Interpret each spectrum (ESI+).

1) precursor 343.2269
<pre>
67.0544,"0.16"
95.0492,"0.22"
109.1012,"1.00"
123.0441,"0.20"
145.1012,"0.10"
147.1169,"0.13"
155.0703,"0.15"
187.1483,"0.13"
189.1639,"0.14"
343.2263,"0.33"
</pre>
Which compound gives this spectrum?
Ion formula C22H31O3+; adduct and structure open. Class: Prenol lipids. RT = 7.0 min

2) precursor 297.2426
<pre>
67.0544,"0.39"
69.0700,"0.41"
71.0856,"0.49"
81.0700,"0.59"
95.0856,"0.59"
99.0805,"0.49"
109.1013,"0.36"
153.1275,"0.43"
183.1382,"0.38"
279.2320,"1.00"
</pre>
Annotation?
Ion formula C18H33O3+; adduct and structure open. RT = 7.0 min

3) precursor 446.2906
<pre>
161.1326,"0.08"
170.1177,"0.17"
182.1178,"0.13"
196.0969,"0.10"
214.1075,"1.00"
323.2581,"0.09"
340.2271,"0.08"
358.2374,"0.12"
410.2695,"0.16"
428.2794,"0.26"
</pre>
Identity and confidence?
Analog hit: a known compound | CCC(C)c1c(O)c(C(=O)C2C3C(C)CC(C)CC3C=CC2C2(C)OC2C)c(O)n1C | [M+H]+ | delta +15.9949 | +O. That gives C26H39NO5 ([M+H]+). Treat the relationship as a lead only. RT = 7.0 min

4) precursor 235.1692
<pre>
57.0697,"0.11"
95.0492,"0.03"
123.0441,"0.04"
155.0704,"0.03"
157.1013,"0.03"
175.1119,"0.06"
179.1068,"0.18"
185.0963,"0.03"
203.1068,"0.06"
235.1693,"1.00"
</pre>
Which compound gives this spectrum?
Likely formula C15H22O2 ([M+H]+, ion C15H23O2+). RT = 7.0 min.
Candidates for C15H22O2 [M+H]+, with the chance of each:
  25% 3,5-Di-tert-butylsalicylaldehyde, CC(C)(C)c1cc(C=O)c(O)c(C(C)(C)C)c1
  11% 3,5-Ditert-butyl-4-hydroxybenzaldehyde, CC(C)(C)c1cc(C=O)cc(C(C)(C)C)c1O
  64% something else

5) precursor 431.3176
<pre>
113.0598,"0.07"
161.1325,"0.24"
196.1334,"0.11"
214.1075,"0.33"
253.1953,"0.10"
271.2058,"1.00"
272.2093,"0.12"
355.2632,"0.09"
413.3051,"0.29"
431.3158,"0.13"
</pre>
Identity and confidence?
Likely formula C27H42O4 ([M+H]+, ion C27H43O4+). Class: Steroids and steroid derivatives. RT = 7.0 min

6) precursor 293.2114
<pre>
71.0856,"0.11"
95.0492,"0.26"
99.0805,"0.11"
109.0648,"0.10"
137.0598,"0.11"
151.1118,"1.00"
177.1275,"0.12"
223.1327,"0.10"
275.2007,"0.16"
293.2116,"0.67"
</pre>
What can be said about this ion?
Ion formula C18H29O3+; adduct and structure open. RT = 7.0 min

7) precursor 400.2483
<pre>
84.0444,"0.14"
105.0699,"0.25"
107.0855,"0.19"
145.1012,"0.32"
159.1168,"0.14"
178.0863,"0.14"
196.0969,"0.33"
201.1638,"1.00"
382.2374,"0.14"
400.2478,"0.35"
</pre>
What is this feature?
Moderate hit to Altersetin, CC=CC=CC1C=CC2CC(C)CCC2C1(C)C(O)=C1C(=O)C(C(C)O)N=C1O; C24H33NO4 as [M+H]+. The formula is firmer than the structure. Could also be CC=CC=CC1C=CC2CC(C)CCC2C1(C)C(=O)c1c(O)[nH]c(C(C)O)c1O. Belongs to Pyrrolines. RT = 7.0 min

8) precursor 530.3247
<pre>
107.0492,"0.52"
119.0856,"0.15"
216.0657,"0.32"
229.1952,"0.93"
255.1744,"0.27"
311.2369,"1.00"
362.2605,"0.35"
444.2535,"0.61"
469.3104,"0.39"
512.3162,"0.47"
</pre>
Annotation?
Likely formula C34H43NO4 ([M+H]+, ion C34H44NO4+). RT = 7.1 min

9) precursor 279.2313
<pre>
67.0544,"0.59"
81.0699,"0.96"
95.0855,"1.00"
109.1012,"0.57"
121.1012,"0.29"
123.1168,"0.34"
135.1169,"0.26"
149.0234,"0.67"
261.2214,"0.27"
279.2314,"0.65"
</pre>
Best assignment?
Ion formula C18H31O2+; adduct and structure open. Class: Fatty Acyls. May be an in-source fragment. RT = 7.1 min

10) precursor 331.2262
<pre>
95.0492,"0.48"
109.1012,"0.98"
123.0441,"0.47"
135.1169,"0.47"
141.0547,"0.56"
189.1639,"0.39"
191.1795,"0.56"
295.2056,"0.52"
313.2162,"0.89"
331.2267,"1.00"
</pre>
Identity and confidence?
Ion formula C21H31O3+; adduct and structure open. Class: Prenol lipids. RT = 7.1 min

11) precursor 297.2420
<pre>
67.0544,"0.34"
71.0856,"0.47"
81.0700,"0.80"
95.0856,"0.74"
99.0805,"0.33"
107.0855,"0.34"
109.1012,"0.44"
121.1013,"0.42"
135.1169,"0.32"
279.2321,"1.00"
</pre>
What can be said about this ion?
Ion formula C18H33O3+; adduct and structure open. RT = 7.2 min

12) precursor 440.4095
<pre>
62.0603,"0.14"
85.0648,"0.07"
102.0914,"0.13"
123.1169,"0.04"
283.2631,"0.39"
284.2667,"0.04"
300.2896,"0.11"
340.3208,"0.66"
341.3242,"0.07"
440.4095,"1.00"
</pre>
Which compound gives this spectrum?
Likely formula C27H53NO3 ([M+H]+, ion C27H54NO3+). Class: Fatty Acyls. RT = 7.2 min.
Candidates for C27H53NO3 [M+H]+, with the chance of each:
  20% CCCCCCCCCCCCCCCC(=O)OCCN1C(C)(C)CC(O)CC1(C)C (in silico)
  80% something else

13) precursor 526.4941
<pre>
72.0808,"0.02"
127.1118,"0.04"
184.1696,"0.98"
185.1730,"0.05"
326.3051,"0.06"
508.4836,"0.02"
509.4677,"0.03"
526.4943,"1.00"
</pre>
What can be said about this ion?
Likely formula C31H63N3O3 ([M+H]+, ion C31H64N3O3+). RT = 7.2 min.
Candidates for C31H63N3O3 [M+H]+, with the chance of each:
  6% CCCCCCCC(=O)NCCCNCCCCNC(=O)CCCCCCCCCCCCCCCO (in silico)
  4% CCCCCCCCCCCCCC(O)CC(=O)NCCCCNCCCNC(=O)CCCCCCC (in silico)
  90% something else

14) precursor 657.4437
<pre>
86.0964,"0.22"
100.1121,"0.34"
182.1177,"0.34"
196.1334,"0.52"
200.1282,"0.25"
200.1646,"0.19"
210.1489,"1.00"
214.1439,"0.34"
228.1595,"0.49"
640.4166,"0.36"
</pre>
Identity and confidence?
Likely formula C33H57N3O9 ([M+NH4]+, ion C33H61N4O9+). Class: Peptidomimetics. RT = 7.3 min.
Candidates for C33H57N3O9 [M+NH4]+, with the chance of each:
  13% Enniatin B, CC(C)C1OC(=O)C(C(C)C)N(C)C(=O)C(C(C)C)OC(=O)C(C(C)C)N(C)C(=O)C(C(C)C)OC(=O)C(C(C)C)N(C)C1=O
  4% CCC(C)C1C(=O)OC(C(C)C)C(=O)N(C)C(C(C)C)C(=O)OC(C(C)C)C(=O)N(C)C(CC)C(=O)OC(C(C)C)C(=O)N1C (in silico)
  4% CCC(C)C1C(=O)OC(C(C)C)C(=O)N(C)C(C(C)CC)C(=O)OC(C(C)C)C(=O)N(C)C(C)C(=O)OC(C(C)C)C(=O)N1C
  79% something else

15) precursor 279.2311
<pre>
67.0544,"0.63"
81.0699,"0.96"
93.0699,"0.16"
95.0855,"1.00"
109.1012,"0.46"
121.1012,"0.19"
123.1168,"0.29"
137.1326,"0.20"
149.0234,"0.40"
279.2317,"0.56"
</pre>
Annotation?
Ion formula C18H31O2+; adduct and structure open. Class: Fatty Acyls. RT = 7.3 min

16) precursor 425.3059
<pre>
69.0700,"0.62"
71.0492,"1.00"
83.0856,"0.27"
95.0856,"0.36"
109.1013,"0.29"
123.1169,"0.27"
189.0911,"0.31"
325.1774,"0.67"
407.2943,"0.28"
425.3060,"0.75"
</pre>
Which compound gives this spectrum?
Ion formula C28H41O3+; adduct and structure open. Class: Steroids and steroid derivatives. RT = 7.3 min

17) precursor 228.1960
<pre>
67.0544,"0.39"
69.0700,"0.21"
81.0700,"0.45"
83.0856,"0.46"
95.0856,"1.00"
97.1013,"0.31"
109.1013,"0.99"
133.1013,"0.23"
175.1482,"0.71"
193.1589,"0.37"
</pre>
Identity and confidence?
Ion formula C13H26NO2+; adduct and structure open. Class: Fatty Acyls. RT = 7.3 min

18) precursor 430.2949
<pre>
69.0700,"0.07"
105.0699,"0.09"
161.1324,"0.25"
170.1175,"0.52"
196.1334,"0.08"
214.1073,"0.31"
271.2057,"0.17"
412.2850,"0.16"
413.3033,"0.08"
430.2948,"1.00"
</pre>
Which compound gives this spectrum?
Level 3: C26H39NO4 | [M+H]+ | CCC(C)c1c(O)c(C(=O)C2C3C(C)CC(C)CC3C=CC2C2(C)OC2C)c(O)n1C or isomer. RT = 7.4 min

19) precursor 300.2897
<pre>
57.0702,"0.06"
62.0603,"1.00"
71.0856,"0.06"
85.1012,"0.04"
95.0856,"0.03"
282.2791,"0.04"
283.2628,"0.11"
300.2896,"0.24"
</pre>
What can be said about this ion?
Palmitoylethanolamide, C18H37NO2, [M+H]+, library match (level 2). SMILES CCCCCCCCCCCCCCCC(=O)NCCO Branching and double-bond position are not determined by this spectrum. Class: Organic acids and derivatives > Carboximidic acids and derivatives. RT = 7.4 min

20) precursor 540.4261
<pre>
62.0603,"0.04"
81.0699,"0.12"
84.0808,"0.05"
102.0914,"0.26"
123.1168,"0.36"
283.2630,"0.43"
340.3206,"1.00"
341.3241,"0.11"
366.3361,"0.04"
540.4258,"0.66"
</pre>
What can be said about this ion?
Ion formula C31H58NO6+; adduct and structure open. Class: Fatty Acyls. RT = 7.4 min

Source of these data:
MS platform: Q Exactive
Study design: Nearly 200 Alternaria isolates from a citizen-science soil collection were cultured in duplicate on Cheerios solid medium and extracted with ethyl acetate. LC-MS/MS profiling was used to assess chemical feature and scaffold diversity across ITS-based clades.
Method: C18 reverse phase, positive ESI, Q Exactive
Run type: pooled QC
Data set: Chemical and Genetic Fungal Diversity
